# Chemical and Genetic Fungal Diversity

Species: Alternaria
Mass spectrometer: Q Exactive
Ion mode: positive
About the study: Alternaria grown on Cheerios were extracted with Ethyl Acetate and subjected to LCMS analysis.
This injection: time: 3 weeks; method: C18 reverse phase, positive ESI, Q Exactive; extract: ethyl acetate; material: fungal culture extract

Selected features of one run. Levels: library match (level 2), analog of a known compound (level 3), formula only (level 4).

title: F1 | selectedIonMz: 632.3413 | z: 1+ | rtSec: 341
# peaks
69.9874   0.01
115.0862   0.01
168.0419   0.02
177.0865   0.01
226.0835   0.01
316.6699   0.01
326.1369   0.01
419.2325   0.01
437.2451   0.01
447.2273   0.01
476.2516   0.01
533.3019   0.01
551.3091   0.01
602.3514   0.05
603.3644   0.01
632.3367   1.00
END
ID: No confident match or formula.

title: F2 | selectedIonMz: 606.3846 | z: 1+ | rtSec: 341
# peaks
58.0653   0.29 "C3H8N+"
86.0598   0.21 "C4H8NO+"
98.0962   0.28 "C6H12N+"
100.1118   0.11
114.0547   0.80 "C5H8NO2+"
155.0811   0.12
157.0968   0.45 "C7H13N2O2+"
175.1073   0.14 "C7H15N2O3+"
194.1172   1.00 "C11H16NO2+"
211.1436   0.34 "C11H19N2O2+"
212.1279   0.14 "C11H18NO3+"
271.1647   0.15 "C13H23N2O4+"
340.2220   0.11 "C17H30N3O4+"
451.2903   0.11
453.3060   0.51 "C23H41N4O5+"
479.2849   0.18
481.3007   0.45 "C24H41N4O6+"
606.3839   0.45 "precursor"
END
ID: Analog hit: Destruxin B | CCC(C)C1NC(=O)C2CCCN2C(=O)C(CC(C)C)OC(=O)CCNC(=O)C(C)N(C)C(=O)C(C(C)C)N(C)C1=O | [M+H]+ | delta +12.0000 | +C. (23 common, 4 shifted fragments) So [M+H]+ of C31H51N5O7. The scaffold is a hypothesis.

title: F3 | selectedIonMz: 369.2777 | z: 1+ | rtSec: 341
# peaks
81.0697   0.27 "C6H9+"
93.0697   0.21 "C7H9+"
95.0853   0.31 "C7H11+"
107.0853   0.28 "C8H11+"
109.1010   0.23 "C8H13+"
119.0853   0.20 "C9H11+"
121.1009   0.27 "C9H13+"
133.1010   0.18 "C10H13+"
135.1166   0.20 "C10H15+"
145.1010   0.15 "C11H13+"
147.1165   0.17 "C11H15+"
149.1322   0.13 "C11H17+"
159.1165   0.18 "C12H15+"
161.1321   0.14 "C12H17+"
201.1632   0.13 "C15H21+"
321.2567   0.15 "C24H33+ (CH4O2 lost)"
351.2674   0.31 "C25H35O+ (H2O lost)"
369.2779   1.00 "precursor"
END
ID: Ion formula C25H37O2+; adduct and structure open. Estimated probability 1.00.

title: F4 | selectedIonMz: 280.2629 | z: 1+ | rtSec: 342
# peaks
55.0545   0.02 "C4H7+"
67.0543   0.05 "C5H7+"
69.0699   0.04 "C5H9+"
70.0651   0.52 "C4H8N+"
81.0698   0.08 "C6H9+"
83.0854   0.04 "C6H11+"
93.0698   0.02 "C7H9+"
95.0854   0.07 "C7H11+"
97.1009   0.03 "C7H13+"
107.0853   0.04 "C8H11+"
109.1011   0.04 "C8H13+"
121.1010   0.02 "C9H13+"
123.1165   0.02 "C9H15+"
133.1010   0.02 "C10H13+"
135.0801   0.03 "C9H11O+"
183.0649   0.07
262.2526   0.03 "C18H32N+ (H2O lost)"
280.2629   1.00 "precursor"
END
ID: Ion formula C18H34NO+; adduct and structure open. Estimated probability 0.99.

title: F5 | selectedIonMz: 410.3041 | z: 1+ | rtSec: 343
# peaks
81.0697   0.03 "C6H9+"
85.0646   0.03 "C5H9O+"
93.0697   0.03 "C7H9+"
95.0853   0.04 "C7H11+"
105.0697   0.04 "C8H9+"
107.0853   0.04 "C8H11+"
109.1010   0.02 "C8H13+"
119.0853   0.04 "C9H11+"
121.1009   0.03 "C9H13+"
124.0755   0.03 "C7H10NO+"
133.1008   0.03 "C10H13+"
145.1008   0.03 "C11H13+"
147.1164   0.05 "C11H15+"
154.0860   0.03 "C8H12NO2+"
159.1165   0.03 "C12H15+"
215.1430   0.02 "C15H19O+"
351.2672   0.10 "C25H35O+ (C2H5NO lost)"
410.3044   1.00 "precursor"
END
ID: Ion formula C27H40NO2+; adduct and structure open. Estimated probability 0.93.

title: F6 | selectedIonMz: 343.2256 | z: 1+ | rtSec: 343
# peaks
67.0542   0.15 "C5H7+"
81.0698   0.07 "C6H9+"
95.0490   0.19 "C6H7O+"
107.0854   0.11 "C8H11+"
109.1010   1.00 "C8H13+"
123.0438   0.18 "C7H7O2+"
133.1010   0.09 "C10H13+"
145.1009   0.09 "C11H13+"
147.1165   0.11 "C11H15+"
155.0699   0.12 "C8H11O3+"
187.1478   0.11 "C14H19+"
189.1634   0.12 "C14H21+"
261.1481   0.10 "C16H21O3+ (C6H10 lost)"
293.1895   0.09 "C21H25O+ (CH6O2 lost)"
311.1998   0.07 "C21H27O2+ (CH4O lost)"
323.6772   0.59
325.2154   0.09 "C22H29O2+ (H2O lost)"
343.2258   0.27 "precursor"
END
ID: Ion formula C22H31O3+; adduct and structure open. Estimated probability 1.00.

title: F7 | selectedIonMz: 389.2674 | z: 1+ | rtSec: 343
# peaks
81.0697   0.37 "C6H9+"
95.0854   0.40 "C7H11+"
107.0853   0.37 "C8H11+"
109.1008   0.22 "C8H13+"
119.0854   0.23 "C9H11+"
121.1008   0.29 "C9H13+"
123.1167   0.23 "C9H15+"
132.0652   0.20
135.1164   0.25 "C10H15+"
145.1009   0.20 "C11H13+"
147.1166   0.26 "C11H15+"
159.1165   0.23 "C12H15+"
319.1090   0.42
325.2517   1.00 "C23H33O+ (CH2O2 + H2O lost)"
343.2614   0.34 "C23H35O2+ (CH2O2 lost)"
370.2818   0.21
371.2538   0.21
389.2650   0.43 "precursor"
END
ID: Ion formula C24H37O4+; adduct and structure open. Estimated probability 0.99.

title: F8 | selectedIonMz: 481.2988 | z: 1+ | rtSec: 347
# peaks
58.0651   0.43 "C3H8N+"
69.0697   0.12 "C5H9+"
70.0649   0.21 "C4H8N+"
100.0388   0.05 "C4H6NO2+"
126.1272   0.04 "C8H16N+"
157.0964   0.33 "C7H13N2O2+"
166.1219   0.08 "C10H16NO+"
175.1069   0.15 "C7H15N2O3+"
182.1168   0.06 "C10H16NO2+"
184.1324   0.07 "C10H18NO2+"
186.1117   0.04 "C9H16NO3+"
194.1165   1.00 "C11H16NO2+"
195.1199   0.06
212.1270   0.07 "C11H18NO3+"
255.1690   0.04
368.2535   0.05 "C19H34N3O4+"
453.3048   0.28 "C23H41N4O5+ (CO lost)"
481.2999   0.08 "precursor"
END
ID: C24H41N4O6+; most likely C24H40N4O6 as [M+H]+. No structure assigned. Estimated probability 1.00.

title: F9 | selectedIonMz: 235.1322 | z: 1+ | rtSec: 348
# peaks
105.0697   0.05 "C8H9+"
119.0853   0.06 "C9H11+"
131.0852   0.05 "C10H11+"
139.0387   0.06 "C7H7O3+ (C7H12 lost)"
142.0774   0.06 "C11H10+•"
144.0931   0.05 "C11H12+•"
147.1164   0.09 "C11H15+ (C3H4O3 lost)"
157.1008   0.13 "C12H13+ (C2H6O3 lost)"
159.1164   0.14 "C12H15+ (C2H4O3 lost)"
161.0957   0.05 "C11H13O+ (C3H6O2 lost)"
175.1113   0.16 "C12H15O+ (C2H4O2 lost)"
176.1189   0.06 "C12H16O+•"
185.0957   0.11 "C13H13O+ (CH6O2 lost)"
189.1269   0.12 "C13H17O+ (CH2O2 lost)"
191.1426   0.06 "C13H19O+ (CO2 lost)"
193.1219   0.07 "C12H17O2+ (C2H2O lost)"
203.1062   0.10 "C13H15O2+ (CH4O lost)"
235.1323   1.00 "precursor"
END
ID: Ion formula C14H19O3+; adduct and structure open. Likely class: Pyrans. Estimated probability 1.00.

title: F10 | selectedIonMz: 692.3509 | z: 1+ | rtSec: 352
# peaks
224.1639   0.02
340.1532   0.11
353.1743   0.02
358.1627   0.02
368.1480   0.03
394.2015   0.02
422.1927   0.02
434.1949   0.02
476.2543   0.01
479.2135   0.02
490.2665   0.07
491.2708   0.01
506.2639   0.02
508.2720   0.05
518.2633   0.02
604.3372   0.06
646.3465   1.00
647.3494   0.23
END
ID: No confident match or formula.

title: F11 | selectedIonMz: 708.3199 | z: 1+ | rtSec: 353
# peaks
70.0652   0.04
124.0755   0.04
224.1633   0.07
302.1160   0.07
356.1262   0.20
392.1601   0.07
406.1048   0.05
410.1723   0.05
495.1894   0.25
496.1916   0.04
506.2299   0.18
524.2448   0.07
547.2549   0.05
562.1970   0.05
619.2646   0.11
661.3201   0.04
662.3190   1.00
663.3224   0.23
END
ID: Not annotated.

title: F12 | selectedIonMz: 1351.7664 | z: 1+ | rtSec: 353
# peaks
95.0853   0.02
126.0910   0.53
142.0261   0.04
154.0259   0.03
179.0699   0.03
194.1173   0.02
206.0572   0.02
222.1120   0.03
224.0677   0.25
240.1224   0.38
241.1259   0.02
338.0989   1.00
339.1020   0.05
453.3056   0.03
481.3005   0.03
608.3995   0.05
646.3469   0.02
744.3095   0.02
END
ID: Unknown.

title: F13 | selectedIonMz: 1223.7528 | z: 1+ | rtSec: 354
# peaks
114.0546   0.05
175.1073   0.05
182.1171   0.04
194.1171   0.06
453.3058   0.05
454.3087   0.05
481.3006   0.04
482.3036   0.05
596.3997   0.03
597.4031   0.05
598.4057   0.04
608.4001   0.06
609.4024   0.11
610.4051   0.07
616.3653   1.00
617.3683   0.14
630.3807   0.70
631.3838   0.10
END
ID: No confident match or formula.

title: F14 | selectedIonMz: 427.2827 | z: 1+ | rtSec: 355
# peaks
69.0698   0.34 "C5H9+"
95.0854   0.12 "C7H11+"
97.0646   0.18 "C6H9O+"
109.0646   0.11 "C7H9O+"
115.0751   0.14 "C6H11O2+"
121.0645   0.20 "C8H9O+"
123.0802   0.11 "C8H11O+"
179.1061   0.12 "C11H15O2+"
229.1583   0.26 "C16H21O+"
245.1534   0.13 "C16H21O2+"
267.1740   0.16 "C19H23O+"
283.1689   0.10 "C19H23O2+"
285.1841   0.12 "C19H25O2+"
313.2154   0.34 "C21H29O2+"
391.2617   0.16 "C27H35O2+ (2 H2O lost)"
409.2724   1.00 "C27H37O3+ (H2O lost)"
410.2758   0.19
427.2822   0.65 "precursor"
END
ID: Ion formula C27H39O4+; adduct and structure open. Estimated probability 1.00.

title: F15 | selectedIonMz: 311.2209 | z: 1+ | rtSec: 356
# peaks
55.0544   0.09 "C4H7+"
67.0542   0.13 "C5H7+"
69.0699   0.12 "C5H9+"
71.0854   0.09 "C5H11+"
79.0539   0.09 "C6H7+"
81.0335   0.10 "C5H5O+"
81.0697   0.27 "C6H9+"
83.0854   0.13 "C6H11+"
93.0699   0.11 "C7H9+"
95.0489   0.15 "C6H7O+"
95.0854   0.17 "C7H11+"
107.0855   0.12 "C8H11+"
109.0646   0.40 "C7H9O+"
137.0594   0.62 "C8H9O2+"
165.1271   0.38 "C11H17O+"
275.2006   0.23 "C18H27O2+ (2 H2O lost)"
293.2113   1.00 "C18H29O3+ (H2O lost)"
294.2142   0.10
END
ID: Ion formula C18H31O4+; adduct and structure open. Estimated probability 1.00.

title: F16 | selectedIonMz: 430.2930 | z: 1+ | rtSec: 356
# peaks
85.0647   0.22
113.0595   0.23
159.1166   0.11 "C12H15+"
161.1322   0.15 "C12H17+"
170.1172   0.30 "C9H16NO2+"
182.1173   0.27 "C10H16NO2+"
214.1070   1.00 "C10H16NO4+"
231.1737   0.09 "C16H23O+"
269.1896   0.35
270.1929   0.09
271.2052   0.15
340.2263   0.12 "C22H30NO2+ (C4H10O2 lost)"
358.2372   0.10 "C22H32NO3+ (C4H8O lost)"
394.2739   0.19 "C26H36NO2+ (2 H2O lost)"
411.2877   0.19
412.2842   0.76 "C26H38NO3+ (H2O lost)"
413.2889   0.16
430.2973   0.20 "precursor"
END
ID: Level 3: C26H39NO4 | [M+H]+ | n1(C)c(O)c(C(=O)C2C3C(C)CC(C)CC3C=CC2C2(C)OC2C)c(O)c1C(C)CC or isomer

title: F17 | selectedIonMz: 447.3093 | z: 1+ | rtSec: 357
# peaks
67.0542   0.20 "C5H7+"
85.0646   0.89 "C5H9O+"
95.0490   0.16 "C6H7O+"
113.0595   0.83 "C6H9O2+"
121.1010   0.08 "C9H13+"
159.1165   0.18 "C12H15+"
267.1739   0.11
269.1895   1.00 "C19H25O+"
270.1931   0.11
283.2050   0.10 "C20H27O+"
297.2206   0.08 "C21H29O+"
299.2362   0.18 "C21H31O+"
371.2569   0.11 "C24H35O3+ (C3H8O2 lost)"
393.2778   0.14 "C27H37O2+ (3 H2O lost)"
411.2882   0.33 "C27H39O3+ (2 H2O lost)"
429.2987   0.42 "C27H41O4+ (H2O lost)"
430.3020   0.08
447.3093   0.26 "precursor"
END
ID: Ion formula C27H43O5+; adduct and structure open. Likely class: Steroids and steroid derivatives. Estimated probability 1.00.

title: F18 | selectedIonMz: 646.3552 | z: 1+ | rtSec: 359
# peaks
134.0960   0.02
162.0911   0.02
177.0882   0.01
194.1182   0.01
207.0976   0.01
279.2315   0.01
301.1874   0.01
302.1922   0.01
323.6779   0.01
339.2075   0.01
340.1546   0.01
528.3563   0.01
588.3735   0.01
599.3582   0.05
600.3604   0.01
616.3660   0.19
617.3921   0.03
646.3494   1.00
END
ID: No annotation.

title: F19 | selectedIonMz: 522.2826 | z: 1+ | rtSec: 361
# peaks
55.0545   0.05 "C4H7+"
57.0337   0.05 "C3H5O+"
67.0543   0.11 "C5H7+"
69.0699   0.11 "C5H9+"
81.0698   0.16 "C6H9+"
83.0854   0.07 "C6H11+"
88.0391   0.04
93.0697   0.05 "C7H9+"
95.0854   0.13 "C7H11+"
97.1011   0.04 "C7H13+"
107.0854   0.04 "C8H11+"
109.1012   0.06 "C8H13+"
121.1011   0.04
123.1164   0.05 "C9H15+"
139.0388   0.04 "C7H7O3+"
198.9741   0.06
337.2729   1.00 "C21H37O3+"
338.2764   0.13
END
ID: Ion formula C24H45NO9P+; adduct and structure open. Estimated probability 0.99.

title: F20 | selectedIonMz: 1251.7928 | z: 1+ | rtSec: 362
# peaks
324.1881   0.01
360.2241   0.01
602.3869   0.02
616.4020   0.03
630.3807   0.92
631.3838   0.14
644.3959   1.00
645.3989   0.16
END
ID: No confident match or formula.
